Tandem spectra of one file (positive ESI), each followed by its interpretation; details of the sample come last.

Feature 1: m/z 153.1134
112.087 100 C5H10N3+ (C2H3N lost)
153.113 54 C7H13N4+ precursor
111.092 43 C6H11N2+ (CH2N2 lost)
136.087 33 C7H10N3+ (NH3 lost)
111.080 27
110.072 22 C5H8N3+ (C2H5N lost)
95.061 20 C5H7N2+ (C2H6N2 lost)
109.076 12 C6H9N2+ (CH4N2 lost)
85.077 10 C4H9N2+ (C3H4N2 lost)
97.076 9 C5H9N2+ (C2H4N2 lost)
83.061 7 C4H7N2+ (C3H6N2 lost)
137.107 6
89.002 6
113.089 5
-> The ion is C7H13N4+. tR 416 s.

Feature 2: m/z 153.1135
112.087 100 C5H10N3+ (C2H3N lost)
153.113 54 C7H13N4+ precursor
111.092 42 C6H11N2+ (CH2N2 lost)
136.087 37 C7H10N3+ (NH3 lost)
111.080 24
110.072 23 C5H8N3+ (C2H5N lost)
95.061 23 C5H7N2+ (C2H6N2 lost)
109.076 13 C6H9N2+ (CH4N2 lost)
85.077 12 C4H9N2+ (C3H4N2 lost)
97.076 9 C5H9N2+ (C2H4N2 lost)
137.107 6
83.061 6 C4H7N2+ (C3H6N2 lost)
114.103 5 C5H12N3+ (C2HN lost)
113.091 5
-> The ion is C7H13N4+. tR 422 s.

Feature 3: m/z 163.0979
122.071 100 C6H8N3+ (C2H3N lost)
163.098 100 C8H11N4+ precursor
136.087 39 C7H10N3+ (HCN lost)
81.045 35 C4H5N2+ (C4H6N2 lost)
123.079 32
82.053 26
83.061 20 C4H7N2+ (C4H4N2 lost)
95.061 15 C5H7N2+ (C3H4N2 lost)
124.087 15 C6H10N3+ (C2HN lost)
97.076 13 C5H9N2+ (C3H2N2 lost)
105.034 12
140.082 12
148.087 11
121.076 10 C7H9N2+ (CH2N2 lost)
-> The ion is C8H11N4+. tR 436 s.

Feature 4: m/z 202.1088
161.082 100 C8H9N4+ (C2H3N lost)
202.109 27 C10H12N5+ precursor
120.056 18 C6H6N3+ (C4H6N2 lost)
179.093 12
162.087 10
93.045 7 C5H5N2+
134.071 6 C7H8N3+ (C3H4N2 lost)
121.064 5
163.098 5 C8H11N4+ (C2HN lost)
122.072 5 C6H8N3+ (C4H4N2 lost)
175.098 5 C9H11N4+ (HCN lost)
79.030 5 C4H3N2+
136.087 5 C7H10N3+ (C3H2N2 lost)
135.066 4 C6H7N4+ (C4H5N lost)
-> The ion is C10H12N5+. tR 439 s.

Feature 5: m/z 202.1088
161.082 100 C8H9N4+ (C2H3N lost)
202.109 29 C10H12N5+ precursor
120.056 20 C6H6N3+ (C4H6N2 lost)
179.093 13
162.087 8
163.098 7 C8H11N4+ (C2HN lost)
134.071 6 C7H8N3+ (C3H4N2 lost)
93.045 6 C5H5N2+
136.087 5 C7H10N3+ (C3H2N2 lost)
121.064 5
79.030 5 C4H3N2+
175.098 5 C9H11N4+ (HCN lost)
135.067 4 C6H7N4+ (C4H5N lost)
122.072 4 C6H8N3+ (C4H4N2 lost)
-> The ion is C10H12N5+. tR 421 s.

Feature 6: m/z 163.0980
122.072 100 C6H8N3+ (C2H3N lost)
163.098 91 C8H11N4+ precursor
136.087 37 C7H10N3+ (HCN lost)
81.045 37 C4H5N2+ (C4H6N2 lost)
123.079 33
82.053 28
105.034 15
83.061 14 C4H7N2+ (C4H4N2 lost)
95.061 13 C5H7N2+ (C3H4N2 lost)
97.076 13 C5H9N2+ (C3H2N2 lost)
140.082 11
124.087 10 C6H10N3+ (C2HN lost)
148.087 8
121.076 8 C7H9N2+ (CH2N2 lost)
-> The ion is C8H11N4+. tR 418 s.

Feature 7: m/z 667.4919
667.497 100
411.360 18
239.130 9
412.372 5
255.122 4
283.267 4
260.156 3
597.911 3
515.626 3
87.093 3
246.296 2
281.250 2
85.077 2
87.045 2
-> Unknown. tR 433 s.

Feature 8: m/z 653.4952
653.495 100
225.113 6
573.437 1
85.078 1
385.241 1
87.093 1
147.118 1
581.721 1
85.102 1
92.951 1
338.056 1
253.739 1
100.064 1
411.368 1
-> No confident match or formula. tR 423 s.

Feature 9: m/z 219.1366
137.082 100 C6H9N4+ (C4H6N2 lost)
179.093 91
178.109 80 C8H12N5+ (C2H3N lost)
219.136 70 C10H15N6+ precursor
136.087 68 C7H10N3+ (C3H5N3 lost)
110.072 67 C5H8N3+
177.114 60
112.087 60 C5H10N3+
161.082 35 C8H9N4+ (C2H6N2 lost)
138.104 32
109.076 30 C6H9N2+
202.109 27 C10H12N5+ (NH3 lost)
95.062 26
97.077 25 C5H9N2+
-> The ion is C10H15N6+. tR 420 s.

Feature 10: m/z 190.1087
149.082 100 C7H9N4+ (C2H3N lost)
148.087 36 C8H10N3+ (CH2N2 lost)
190.108 36 C9H12N5+ precursor
107.061 29 C6H7N2+ (C3H5N3 lost)
110.072 18 C5H8N3+ (C4H4N2 lost)
124.087 15 C6H10N3+ (C3H2N2 lost)
108.056 15 C5H6N3+ (C4H6N2 lost)
80.050 14 C5H6N+
150.089 14
122.072 13 C6H8N3+ (C3H4N2 lost)
173.082 13 C9H9N4+ (NH3 lost)
109.076 12 C6H9N2+ (C3H3N3 lost)
150.103 11 C8H12N3+ (CN2 lost)
163.098 11 C8H11N4+ (HCN lost)
-> The ion is C9H12N5+. tR 440 s.

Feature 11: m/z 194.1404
112.087 100 C5H10N3+ (C4H6N2 lost)
136.087 93 C7H10N3+ (C2H6N2 lost)
135.044 78
111.092 73 C6H11N2+ (C3H5N3 lost)
194.143 69
177.113 67
110.072 62 C5H8N3+ (C4H8N2 lost)
153.115 60
149.082 49 C7H9N4+ (C2H7N lost)
85.077 48 C4H9N2+
152.118 47 C8H14N3+ (CH2N2 lost)
97.077 40 C5H9N2+ (C4H7N3 lost)
150.103 37 C8H12N3+ (CH4N2 lost)
109.076 36 C6H9N2+ (C3H7N3 lost)
-> The ion is C9H16N5+. tR 431 s.

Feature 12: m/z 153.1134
112.087 100 C5H10N3+ (C2H3N lost)
153.113 56 C7H13N4+ precursor
111.092 41 C6H11N2+ (CH2N2 lost)
136.087 34 C7H10N3+ (NH3 lost)
95.061 23 C5H7N2+ (C2H6N2 lost)
110.072 22 C5H8N3+ (C2H5N lost)
111.080 19
109.076 13 C6H9N2+ (CH4N2 lost)
85.077 12 C4H9N2+ (C3H4N2 lost)
97.076 8 C5H9N2+ (C2H4N2 lost)
137.107 7
83.061 5 C4H7N2+ (C3H6N2 lost)
113.108 5 C6H13N2+ (CN2 lost)
114.103 5 C5H12N3+ (C2HN lost)
-> The ion is C7H13N4+. tR 440 s.

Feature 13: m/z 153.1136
112.087 100 C5H10N3+ (C2H3N lost)
153.113 53 C7H13N4+ precursor
111.092 42 C6H11N2+ (CH2N2 lost)
136.087 35 C7H10N3+ (NH3 lost)
111.080 23
95.061 22 C5H7N2+ (C2H6N2 lost)
110.072 22 C5H8N3+ (C2H5N lost)
109.076 13 C6H9N2+ (CH4N2 lost)
85.077 12 C4H9N2+ (C3H4N2 lost)
97.076 10 C5H9N2+ (C2H4N2 lost)
137.107 6
83.061 6 C4H7N2+ (C3H6N2 lost)
113.089 5
114.103 5 C5H12N3+ (C2HN lost)
-> The ion is C7H13N4+. tR 428 s.

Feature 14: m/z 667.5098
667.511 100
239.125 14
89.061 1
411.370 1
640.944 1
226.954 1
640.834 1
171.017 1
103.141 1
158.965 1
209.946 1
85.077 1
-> No confident match or formula. tR 441 s.

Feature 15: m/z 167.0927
125.082 100 C5H9N4+ (C2H2O lost)
167.092 14 C7H11N4O+ precursor
124.087 14 C6H10N3+ (HNCO lost)
126.086 6
150.102 5
109.076 4 C6H9N2+ (CH2N2O lost)
111.092 3
122.071 3
-> The ion is C7H11N4O+. Likely class: Organonitrogen compounds. tR 424 s.

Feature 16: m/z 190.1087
149.082 100 C7H9N4+ (C2H3N lost)
148.087 33 C8H10N3+ (CH2N2 lost)
190.108 28 C9H12N5+ precursor
107.061 23 C6H7N2+ (C3H5N3 lost)
110.072 17 C5H8N3+ (C4H4N2 lost)
108.056 15 C5H6N3+ (C4H6N2 lost)
124.087 14 C6H10N3+ (C3H2N2 lost)
80.050 13 C5H6N+
150.089 12
173.082 11 C9H9N4+ (NH3 lost)
122.071 10 C6H8N3+ (C3H4N2 lost)
109.076 9 C6H9N2+ (C3H3N3 lost)
111.080 9
151.098 9 C7H11N4+ (C2HN lost)
-> The ion is C9H12N5+. tR 421 s.

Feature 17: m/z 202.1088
161.082 100 C8H9N4+ (C2H3N lost)
202.109 28 C10H12N5+ precursor
120.056 19 C6H6N3+ (C4H6N2 lost)
179.093 11
162.087 10
134.071 8 C7H8N3+ (C3H4N2 lost)
163.098 6 C8H11N4+ (C2HN lost)
93.045 5 C5H5N2+
122.072 5 C6H8N3+ (C4H4N2 lost)
175.098 5 C9H11N4+ (HCN lost)
79.030 5 C4H3N2+
121.064 5
136.087 5 C7H10N3+ (C3H2N2 lost)
135.066 4 C6H7N4+ (C4H5N lost)
-> The ion is C10H12N5+. tR 433 s.

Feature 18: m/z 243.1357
202.109 100 C10H12N5+ (C2H3N lost)
161.082 81 C8H9N4+ (C4H6N2 lost)
220.119 54
243.137 32 C12H15N6+ precursor
226.180 27
179.093 20
120.057 12
110.073 10
162.090 10
203.114 9
201.116 8
136.088 8
134.073 8
163.099 7
-> The ion is C12H15N6+. Another ion of the same compound would help confirm this. tR 416 s.

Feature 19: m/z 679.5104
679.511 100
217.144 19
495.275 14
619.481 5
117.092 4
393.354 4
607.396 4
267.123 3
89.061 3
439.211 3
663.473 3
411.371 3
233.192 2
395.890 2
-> Unknown. tR 432 s.

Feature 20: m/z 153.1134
112.087 100 C5H10N3+ (C2H3N lost)
153.113 56 C7H13N4+ precursor
111.092 41 C6H11N2+ (CH2N2 lost)
136.087 34 C7H10N3+ (NH3 lost)
110.072 22 C5H8N3+ (C2H5N lost)
111.080 22
95.061 20 C5H7N2+ (C2H6N2 lost)
109.076 12 C6H9N2+ (CH4N2 lost)
85.077 11 C4H9N2+ (C3H4N2 lost)
97.076 10 C5H9N2+ (C2H4N2 lost)
137.107 5
83.061 5 C4H7N2+ (C3H6N2 lost)
114.103 5 C5H12N3+ (C2HN lost)
138.103 5
-> The ion is C7H13N4+. tR 434 s.

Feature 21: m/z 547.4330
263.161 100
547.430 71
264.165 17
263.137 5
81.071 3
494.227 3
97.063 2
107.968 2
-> Unassigned. tR 439 s.

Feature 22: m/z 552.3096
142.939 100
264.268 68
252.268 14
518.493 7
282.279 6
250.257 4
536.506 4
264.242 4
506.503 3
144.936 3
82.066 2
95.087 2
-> No confident match or formula. tR 441 s.

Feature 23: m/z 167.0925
125.082 100 C5H9N4+ (C2H2O lost)
124.087 21 C6H10N3+ (HNCO lost)
167.092 13 C7H11N4O+ precursor
150.102 6
126.086 6
109.076 5 C6H9N2+ (CH2N2O lost)
111.092 3
126.102 2
122.072 2
-> Ion C7H11N4O+, likely [M+H]+ of C7H10N4O; structure open. Likely class: Organonitrogen compounds. tR 436 s.
Structure candidates for C7H10N4O [M+H]+, most likely first: CC(=O)Nc1nc(C)nc(C)n1 (in silico) (6%); CC(=O)Nc1nnc(C)c(C)n1 (in silico) (5%); N-[6-(methylamino)pyrimidin-4-yl]acetamide, CNc1cc(NC(C)=O)ncn1 (4%); other (85%)

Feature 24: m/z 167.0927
125.082 100 C5H9N4+ (C2H2O lost)
124.087 18 C6H10N3+ (HNCO lost)
167.092 14 C7H11N4O+ precursor
150.103 6
126.086 6
109.076 5 C6H9N2+ (CH2N2O lost)
111.092 3
126.102 3
122.071 3
83.061 2
-> Ion C7H11N4O+, likely [M+H]+ of C7H10N4O; structure open. Likely class: Organonitrogen compounds. tR 430 s.
Structure candidates for C7H10N4O [M+H]+, most likely first: CC(=O)Nc1nc(C)nc(C)n1 (in silico) (6%); CC(=O)Nc1nnc(C)c(C)n1 (in silico) (5%); N-[6-(methylamino)pyrimidin-4-yl]acetamide, CNc1cc(NC(C)=O)ncn1 (4%); other (85%)

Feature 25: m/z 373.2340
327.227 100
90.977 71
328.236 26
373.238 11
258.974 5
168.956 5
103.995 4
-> Unassigned. tR 432 s.

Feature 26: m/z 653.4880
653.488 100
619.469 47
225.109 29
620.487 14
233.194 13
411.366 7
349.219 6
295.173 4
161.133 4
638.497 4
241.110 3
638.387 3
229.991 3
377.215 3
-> Unassigned. tR 429 s.

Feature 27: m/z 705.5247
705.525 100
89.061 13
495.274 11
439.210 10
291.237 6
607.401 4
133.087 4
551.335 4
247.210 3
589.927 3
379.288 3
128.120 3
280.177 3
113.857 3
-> No confident match or formula. tR 432 s.

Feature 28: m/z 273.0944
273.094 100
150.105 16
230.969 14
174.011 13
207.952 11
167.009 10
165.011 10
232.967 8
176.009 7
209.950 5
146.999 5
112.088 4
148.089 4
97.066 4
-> Not annotated. tR 426 s.

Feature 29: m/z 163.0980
122.072 100 C6H8N3+ (C2H3N lost)
163.098 99 C8H11N4+ precursor
81.045 36 C4H5N2+ (C4H6N2 lost)
136.087 36 C7H10N3+ (HCN lost)
123.079 31
82.053 26
83.061 17 C4H7N2+ (C4H4N2 lost)
95.061 14 C5H7N2+ (C3H4N2 lost)
124.088 13 C6H10N3+ (C2HN lost)
140.082 12
105.034 12
97.076 11 C5H9N2+ (C3H2N2 lost)
148.087 10
121.076 9 C7H9N2+ (CH2N2 lost)
-> The ion is C8H11N4+. tR 430 s.

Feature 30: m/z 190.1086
149.082 100 C7H9N4+ (C2H3N lost)
148.087 34 C8H10N3+ (CH2N2 lost)
190.109 32 C9H12N5+ precursor
107.061 25 C6H7N2+ (C3H5N3 lost)
110.072 15 C5H8N3+ (C4H4N2 lost)
124.087 15 C6H10N3+ (C3H2N2 lost)
80.050 14 C5H6N+
108.056 14 C5H6N3+ (C4H6N2 lost)
150.089 11
122.071 11 C6H8N3+ (C3H4N2 lost)
173.082 10 C9H9N4+ (NH3 lost)
150.103 10 C8H12N3+ (CN2 lost)
109.076 10 C6H9N2+ (C3H3N3 lost)
163.098 9 C8H11N4+ (HCN lost)
-> The ion is C9H12N5+. tR 433 s.

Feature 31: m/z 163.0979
122.072 100 C6H8N3+ (C2H3N lost)
163.098 97 C8H11N4+ precursor
81.045 39 C4H5N2+ (C4H6N2 lost)
136.087 38 C7H10N3+ (HCN lost)
123.079 36
82.053 28
83.061 17 C4H7N2+ (C4H4N2 lost)
105.034 15
124.087 14 C6H10N3+ (C2HN lost)
95.061 14 C5H7N2+ (C3H4N2 lost)
140.082 14
97.076 12 C5H9N2+ (C3H2N2 lost)
148.087 11
121.076 9 C7H9N2+ (CH2N2 lost)
-> The ion is C8H11N4+. tR 424 s.

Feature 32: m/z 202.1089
161.082 100 C8H9N4+ (C2H3N lost)
202.109 27 C10H12N5+ precursor
120.056 17 C6H6N3+ (C4H6N2 lost)
179.093 11
162.087 9
93.045 7 C5H5N2+
121.064 6
134.071 6 C7H8N3+ (C3H4N2 lost)
163.098 5 C8H11N4+ (C2HN lost)
136.087 5 C7H10N3+ (C3H2N2 lost)
122.071 4 C6H8N3+ (C4H4N2 lost)
79.030 4 C4H3N2+
175.098 4 C9H11N4+ (HCN lost)
135.066 4 C6H7N4+ (C4H5N lost)
-> The ion is C10H12N5+. tR 427 s.

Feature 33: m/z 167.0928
125.082 100 C5H9N4+ (C2H2O lost)
167.092 14 C7H11N4O+ precursor
124.087 14 C6H10N3+ (HNCO lost)
126.086 6
150.103 5
109.076 5 C6H9N2+ (CH2N2O lost)
122.072 2
111.092 2
-> The ion is C7H11N4O+. Likely class: Organonitrogen compounds. tR 418 s.

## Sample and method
Listed for the study as a whole: Homo sapiens, environmental samples
Mass spectrometer: Orbitrap (Q-Exactive)
Preparation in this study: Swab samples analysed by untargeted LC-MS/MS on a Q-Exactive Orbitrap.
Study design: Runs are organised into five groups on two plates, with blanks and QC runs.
Material: swab
MassIVE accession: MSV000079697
